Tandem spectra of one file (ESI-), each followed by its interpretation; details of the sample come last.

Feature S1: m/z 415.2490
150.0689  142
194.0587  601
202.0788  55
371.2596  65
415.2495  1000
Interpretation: C25H35O5-; most likely C25H36O5 as [M-H]-. No structure assigned. Class: Prenol lipids.
Chance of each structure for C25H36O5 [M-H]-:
- 21% CC(=CCC1(C)C(=O)C(C)=C(O)C(C(=O)O)=C1C)CCC=C(C)CCC1OC1(C)C
- 4% COC(=O)C1=C(C)C(C)(CC=C(C)CCC=C(C)CCC2OC2(C)C)C(=O)C=C1O
- 3% CC1=C2OC3(CC2(C)C(C)=C(C(=O)O)C1=O)C(C)CCC1C(C)(C)C(O)CCC13C
- 72% something else
Assigned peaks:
- 150.0689 C9H10O2-•
- 194.0587 C10H10O4-•
- 371.2596 C24H35O3-
- 415.2495 C25H35O5- precursor

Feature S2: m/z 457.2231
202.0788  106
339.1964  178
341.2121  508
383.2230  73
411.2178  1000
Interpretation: Composition C26H33O7-; not identified further.
Assigned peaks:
- 339.1964 C22H27O3-
- 341.2121 C22H29O3-
- 383.2230 C24H31O4-
- 411.2178 C25H31O5-

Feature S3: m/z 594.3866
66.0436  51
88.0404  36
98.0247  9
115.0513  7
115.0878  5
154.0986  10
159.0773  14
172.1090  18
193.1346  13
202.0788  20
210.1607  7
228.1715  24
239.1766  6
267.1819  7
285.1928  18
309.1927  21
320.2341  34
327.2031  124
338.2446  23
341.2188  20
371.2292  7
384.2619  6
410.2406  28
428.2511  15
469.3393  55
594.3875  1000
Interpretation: C30H52N5O7-; most likely C30H53N5O7 as [M-H]-. No structure assigned. Class: Peptidomimetics.
Chance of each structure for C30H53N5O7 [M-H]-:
- 7% emericellamide D, CCCCCCC(C)C1CC(=O)NCC(=O)NC(C(C)C)C(=O)NC(CC(C)C)C(=O)NC(C)C(=O)NC(C)C(=O)O1
- 7% CCCCCCCCC1CC(=O)NCC(=O)NC(C(C)C)C(=O)NC(CC(C)C)C(=O)NC(C)C(=O)NC(C)C(=O)O1 (in silico)
- 5% emericellamide C, CCCCCCCC1OC(=O)C(C)NC(=O)C(C)NC(=O)C(CC(C)C)NC(=O)C(C(C)C)NC(=O)CNC(=O)C1C
- 81% something else
Assigned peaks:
- 88.0404 C3H6NO2-
- 98.0247 C4H4NO2-
- 115.0513 C4H7N2O2-
- 115.0878 C5H11N2O-
- 154.0986 C7H12N3O-
- 159.0773 C6H11N2O3-
- 172.1090 C7H14N3O2-
- 193.1346 C11H17N2O-
- 210.1607 C11H20N3O-
- 228.1715 C11H22N3O2-
- 239.1766 C13H23N2O2-
- 285.1928 C13H25N4O3-
- 320.2341 C18H30N3O2-
- 327.2031 C15H27N4O4-
- 338.2446 C18H32N3O3-
- 341.2188 C16H29N4O4-
- 371.2292 C17H31N4O5-
- 384.2619 C18H34N5O4-
- 410.2406 C19H32N5O5-
- 428.2511 C19H34N5O6-
- 469.3393 C24H45N4O5-
- 594.3875 C30H52N5O7- precursor

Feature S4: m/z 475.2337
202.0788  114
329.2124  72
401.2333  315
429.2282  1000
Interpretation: Composition C26H35O8-; not identified further.
Assigned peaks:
- 329.2124 C21H29O3-
- 401.2333 C24H33O5-
- 429.2282 C25H33O6-

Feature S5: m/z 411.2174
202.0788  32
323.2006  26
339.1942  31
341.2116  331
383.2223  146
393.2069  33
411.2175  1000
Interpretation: Composition C25H31O5-; not identified further. May be an in-source fragment.
Assigned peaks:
- 341.2116 C22H29O3-
- 383.2223 C24H31O4-
- 393.2069 C25H29O4-
- 411.2175 C25H31O5- precursor

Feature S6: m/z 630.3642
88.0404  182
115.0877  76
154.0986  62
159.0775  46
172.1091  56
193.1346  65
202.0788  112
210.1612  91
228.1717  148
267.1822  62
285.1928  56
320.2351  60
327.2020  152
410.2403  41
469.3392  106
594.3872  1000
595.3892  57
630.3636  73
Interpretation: C30H53ClN5O7-; most likely C30H53N5O7 as [M+Cl]-. No structure assigned. Class: Peptidomimetics.
Chance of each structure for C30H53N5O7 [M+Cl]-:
- 14% emericellamide D, CCCCCCC(C)C1CC(=O)NCC(=O)NC(C(C)C)C(=O)NC(CC(C)C)C(=O)NC(C)C(=O)NC(C)C(=O)O1
- 11% emericellamide C, CCCCCCCC1OC(=O)C(C)NC(=O)C(C)NC(=O)C(CC(C)C)NC(=O)C(C(C)C)NC(=O)CNC(=O)C1C
- 9% CCCCCCCCC1CC(=O)NCC(=O)NC(C(C)C)C(=O)NC(CC(C)C)C(=O)NC(C)C(=O)NC(C)C(=O)O1 (in silico)
- 4% CCCCCCC(C)C1OC(=O)CNC(=O)C(C)NC(=O)C(CC(C)C)NC(=O)C(C(C)C)NC(=O)CNC(=O)C1C
- 62% something else
Assigned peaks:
- 88.0404 C3H6NO2-
- 115.0877 C5H11N2O-
- 154.0986 C7H12N3O-
- 159.0775 C6H11N2O3-
- 172.1091 C7H14N3O2-
- 193.1346 C11H17N2O-
- 210.1612 C11H20N3O-
- 228.1717 C11H22N3O2-
- 285.1928 C13H25N4O3-
- 320.2351 C18H30N3O2-
- 410.2403 C19H32N5O5-
- 469.3392 C24H45N4O5-
- 594.3872 C30H52N5O7-
- 630.3636 C30H53ClN5O7- precursor

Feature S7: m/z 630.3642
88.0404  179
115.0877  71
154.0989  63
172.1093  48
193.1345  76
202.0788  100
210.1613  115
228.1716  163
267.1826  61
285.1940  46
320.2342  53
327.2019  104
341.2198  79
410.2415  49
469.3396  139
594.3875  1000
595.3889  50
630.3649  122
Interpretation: C30H53ClN5O7-; most likely C30H53N5O7 as [M+Cl]-. No structure assigned. Class: Peptidomimetics.
Chance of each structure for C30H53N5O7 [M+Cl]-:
- 14% emericellamide D, CCCCCCC(C)C1CC(=O)NCC(=O)NC(C(C)C)C(=O)NC(CC(C)C)C(=O)NC(C)C(=O)NC(C)C(=O)O1
- 11% emericellamide C, CCCCCCCC1OC(=O)C(C)NC(=O)C(C)NC(=O)C(CC(C)C)NC(=O)C(C(C)C)NC(=O)CNC(=O)C1C
- 9% CCCCCCCCC1CC(=O)NCC(=O)NC(C(C)C)C(=O)NC(CC(C)C)C(=O)NC(C)C(=O)NC(C)C(=O)O1 (in silico)
- 4% CCCCCCC(C)C1OC(=O)CNC(=O)C(C)NC(=O)C(CC(C)C)NC(=O)C(C(C)C)NC(=O)CNC(=O)C1C
- 62% something else
Assigned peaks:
- 88.0404 C3H6NO2-
- 115.0877 C5H11N2O-
- 154.0989 C7H12N3O-
- 172.1093 C7H14N3O2-
- 193.1345 C11H17N2O-
- 210.1613 C11H20N3O-
- 228.1716 C11H22N3O2-
- 267.1826 C13H23N4O2-
- 285.1940 C13H25N4O3-
- 320.2342 C18H30N3O2-
- 341.2198 C16H29N4O4-
- 410.2415 C19H32N5O5-
- 469.3396 C24H45N4O5-
- 594.3875 C30H52N5O7-
- 630.3649 C30H53ClN5O7- precursor

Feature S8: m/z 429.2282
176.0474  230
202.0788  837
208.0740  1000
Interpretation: Composition C25H33O6-; not identified further.
Chance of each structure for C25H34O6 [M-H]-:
- 10% CCCc1c(OCCCCCCc2cccc(OC)c2OC)ccc(C(=O)OC)c1O
- 90% something else
Assigned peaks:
- 176.0474 C10H8O3-•
- 208.0740 C11H12O4-•

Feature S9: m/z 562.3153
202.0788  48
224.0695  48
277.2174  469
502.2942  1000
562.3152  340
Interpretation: Fragments are those of a lysophosphatidylcholine. Mass fits LPC 18:3, C26H48NO7P, as [M+HCOO]-. The chain is known only by its carbons and double bonds.
Assigned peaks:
- 224.0695 C7H15NO5P-
- 277.2174 C18H29O2-
- 502.2942 C25H45NO7P-
- 562.3152 C27H49NO9P- precursor

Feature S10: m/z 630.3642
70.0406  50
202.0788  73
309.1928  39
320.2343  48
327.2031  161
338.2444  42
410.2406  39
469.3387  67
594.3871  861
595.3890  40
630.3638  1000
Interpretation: C30H53ClN5O7-; most likely C30H53N5O7 as [M+Cl]-. No structure assigned. Class: Peptidomimetics.
Chance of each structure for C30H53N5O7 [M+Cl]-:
- 14% emericellamide D, CCCCCCC(C)C1CC(=O)NCC(=O)NC(C(C)C)C(=O)NC(CC(C)C)C(=O)NC(C)C(=O)NC(C)C(=O)O1
- 11% emericellamide C, CCCCCCCC1OC(=O)C(C)NC(=O)C(C)NC(=O)C(CC(C)C)NC(=O)C(C(C)C)NC(=O)CNC(=O)C1C
- 9% CCCCCCCCC1CC(=O)NCC(=O)NC(C(C)C)C(=O)NC(CC(C)C)C(=O)NC(C)C(=O)NC(C)C(=O)O1 (in silico)
- 4% CCCCCCC(C)C1OC(=O)CNC(=O)C(C)NC(=O)C(CC(C)C)NC(=O)C(C(C)C)NC(=O)CNC(=O)C1C
- 62% something else
Assigned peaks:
- 320.2343 C18H30N3O2-
- 327.2031 C15H27N4O4-
- 338.2444 C18H32N3O3-
- 410.2406 C19H32N5O5-
- 469.3387 C24H45N4O5-
- 594.3871 C30H52N5O7-
- 630.3638 C30H53ClN5O7- precursor

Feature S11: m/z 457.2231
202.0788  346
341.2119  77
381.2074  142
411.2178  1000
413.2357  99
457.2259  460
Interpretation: Composition C26H33O7-; not identified further.
Assigned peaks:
- 341.2119 C22H29O3-
- 381.2074 C24H29O4-
- 411.2178 C25H31O5-
- 457.2259 C26H33O7- precursor

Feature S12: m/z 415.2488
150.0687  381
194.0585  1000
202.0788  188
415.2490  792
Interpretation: C25H35O5-; most likely C25H36O5 as [M-H]-. No structure assigned. Class: Prenol lipids.
Chance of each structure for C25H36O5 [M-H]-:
- 21% CC(=CCC1(C)C(=O)C(C)=C(O)C(C(=O)O)=C1C)CCC=C(C)CCC1OC1(C)C
- 4% COC(=O)C1=C(C)C(C)(CC=C(C)CCC=C(C)CCC2OC2(C)C)C(=O)C=C1O
- 3% CC1=C2OC3(CC2(C)C(C)=C(C(=O)O)C1=O)C(C)CCC1C(C)(C)C(O)CCC13C
- 72% something else
Assigned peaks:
- 150.0687 C9H10O2-•
- 194.0585 C10H10O4-•
- 415.2490 C25H35O5- precursor

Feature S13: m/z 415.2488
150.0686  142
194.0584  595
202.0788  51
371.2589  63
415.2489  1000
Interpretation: C25H35O5-; most likely C25H36O5 as [M-H]-. No structure assigned. Class: Prenol lipids.
Chance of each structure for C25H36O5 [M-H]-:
- 21% CC(=CCC1(C)C(=O)C(C)=C(O)C(C(=O)O)=C1C)CCC=C(C)CCC1OC1(C)C
- 4% COC(=O)C1=C(C)C(C)(CC=C(C)CCC=C(C)CCC2OC2(C)C)C(=O)C=C1O
- 3% CC1=C2OC3(CC2(C)C(C)=C(C(=O)O)C1=O)C(C)CCC1C(C)(C)C(O)CCC13C
- 72% something else
Assigned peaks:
- 150.0686 C9H10O2-•
- 194.0584 C10H10O4-•
- 371.2589 C24H35O3-
- 415.2489 C25H35O5- precursor

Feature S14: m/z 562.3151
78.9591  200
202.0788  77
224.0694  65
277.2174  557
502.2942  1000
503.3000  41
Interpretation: Level 3: LPC 18:3 | C26H48NO7P | [M+HCOO]-.
Assigned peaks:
- 78.9591 O3P-
- 224.0694 C7H15NO5P-
- 277.2174 C18H29O2-
- 502.2942 C25H45NO7P-

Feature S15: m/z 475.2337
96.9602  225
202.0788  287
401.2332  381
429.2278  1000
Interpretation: Composition C26H35O8-; not identified further.
Assigned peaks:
- 401.2332 C24H33O5-
- 429.2278 C25H33O6-

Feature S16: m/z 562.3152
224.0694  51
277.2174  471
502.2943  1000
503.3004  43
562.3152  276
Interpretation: Level 3: LPC 18:3 | C26H48NO7P | [M+HCOO]-.
Assigned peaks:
- 224.0694 C7H15NO5P-
- 277.2174 C18H29O2-
- 502.2943 C25H45NO7P-
- 562.3152 C27H49NO9P- precursor

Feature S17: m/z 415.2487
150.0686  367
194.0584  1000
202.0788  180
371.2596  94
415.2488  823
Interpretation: C25H35O5-; most likely C25H36O5 as [M-H]-. No structure assigned. Class: Prenol lipids.
Chance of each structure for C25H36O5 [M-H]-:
- 21% CC(=CCC1(C)C(=O)C(C)=C(O)C(C(=O)O)=C1C)CCC=C(C)CCC1OC1(C)C
- 4% COC(=O)C1=C(C)C(C)(CC=C(C)CCC=C(C)CCC2OC2(C)C)C(=O)C=C1O
- 3% CC1=C2OC3(CC2(C)C(C)=C(C(=O)O)C1=O)C(C)CCC1C(C)(C)C(O)CCC13C
- 72% something else
Assigned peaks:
- 150.0686 C9H10O2-•
- 194.0584 C10H10O4-•
- 371.2596 C24H35O3-
- 415.2488 C25H35O5- precursor

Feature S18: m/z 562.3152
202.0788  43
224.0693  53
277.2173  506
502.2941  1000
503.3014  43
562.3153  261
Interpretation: [M+HCOO]- of LPC 18:3, C26H48NO7P (rule-based lipid annotation).
Assigned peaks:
- 224.0693 C7H15NO5P-
- 277.2173 C18H29O2-
- 502.2941 C25H45NO7P-
- 562.3153 C27H49NO9P- precursor

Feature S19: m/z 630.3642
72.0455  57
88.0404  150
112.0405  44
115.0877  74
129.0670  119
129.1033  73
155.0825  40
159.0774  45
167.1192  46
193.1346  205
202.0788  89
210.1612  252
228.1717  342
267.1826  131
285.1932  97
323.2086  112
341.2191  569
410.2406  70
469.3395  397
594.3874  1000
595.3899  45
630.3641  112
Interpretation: C30H53ClN5O7-; most likely C30H53N5O7 as [M+Cl]-. No structure assigned. Class: Peptidomimetics.
Chance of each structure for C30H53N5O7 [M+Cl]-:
- 14% emericellamide D, CCCCCCC(C)C1CC(=O)NCC(=O)NC(C(C)C)C(=O)NC(CC(C)C)C(=O)NC(C)C(=O)NC(C)C(=O)O1
- 11% emericellamide C, CCCCCCCC1OC(=O)C(C)NC(=O)C(C)NC(=O)C(CC(C)C)NC(=O)C(C(C)C)NC(=O)CNC(=O)C1C
- 9% CCCCCCCCC1CC(=O)NCC(=O)NC(C(C)C)C(=O)NC(CC(C)C)C(=O)NC(C)C(=O)NC(C)C(=O)O1 (in silico)
- 4% CCCCCCC(C)C1OC(=O)CNC(=O)C(C)NC(=O)C(CC(C)C)NC(=O)C(C(C)C)NC(=O)CNC(=O)C1C
- 62% something else
Assigned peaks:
- 72.0455 C3H6NO-
- 88.0404 C3H6NO2-
- 112.0405 C5H6NO2-
- 115.0877 C5H11N2O-
- 129.0670 C5H9N2O2-
- 129.1033 C6H13N2O-
- 155.0825 C7H11N2O2-
- 159.0774 C6H11N2O3-
- 167.1192 C9H15N2O-
- 193.1346 C11H17N2O-
- 210.1612 C11H20N3O-
- 228.1717 C11H22N3O2-
- 267.1826 C13H23N4O2-
- 285.1932 C13H25N4O3-
- 323.2086 C16H27N4O3-
- 341.2191 C16H29N4O4-
- 410.2406 C19H32N5O5-
- 469.3395 C24H45N4O5-
- 594.3874 C30H52N5O7-
- 630.3641 C30H53ClN5O7- precursor

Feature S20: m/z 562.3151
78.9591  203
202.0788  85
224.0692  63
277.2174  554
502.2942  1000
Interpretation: LPC 18:3, C26H48NO7P, [M+HCOO]-; lysophosphatidylcholine by its class-specific fragments. The chain is known only by its carbons and double bonds.
Assigned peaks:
- 78.9591 O3P-
- 224.0692 C7H15NO5P-
- 277.2174 C18H29O2-
- 502.2942 C25H45NO7P-

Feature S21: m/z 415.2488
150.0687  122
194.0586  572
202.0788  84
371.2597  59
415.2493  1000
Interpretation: C25H35O5-; most likely C25H36O5 as [M-H]-. No structure assigned. Class: Prenol lipids.
Chance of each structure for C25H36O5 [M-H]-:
- 21% CC(=CCC1(C)C(=O)C(C)=C(O)C(C(=O)O)=C1C)CCC=C(C)CCC1OC1(C)C
- 4% COC(=O)C1=C(C)C(C)(CC=C(C)CCC=C(C)CCC2OC2(C)C)C(=O)C=C1O
- 3% CC1=C2OC3(CC2(C)C(C)=C(C(=O)O)C1=O)C(C)CCC1C(C)(C)C(O)CCC13C
- 72% something else
Assigned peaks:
- 150.0687 C9H10O2-•
- 194.0586 C10H10O4-•
- 371.2597 C24H35O3-
- 415.2493 C25H35O5- precursor

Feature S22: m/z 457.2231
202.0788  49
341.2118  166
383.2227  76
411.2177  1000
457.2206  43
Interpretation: Composition C26H33O7-; not identified further.
Assigned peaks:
- 341.2118 C22H29O3-
- 383.2227 C24H31O4-
- 411.2177 C25H31O5-
- 457.2206 C26H33O7- precursor
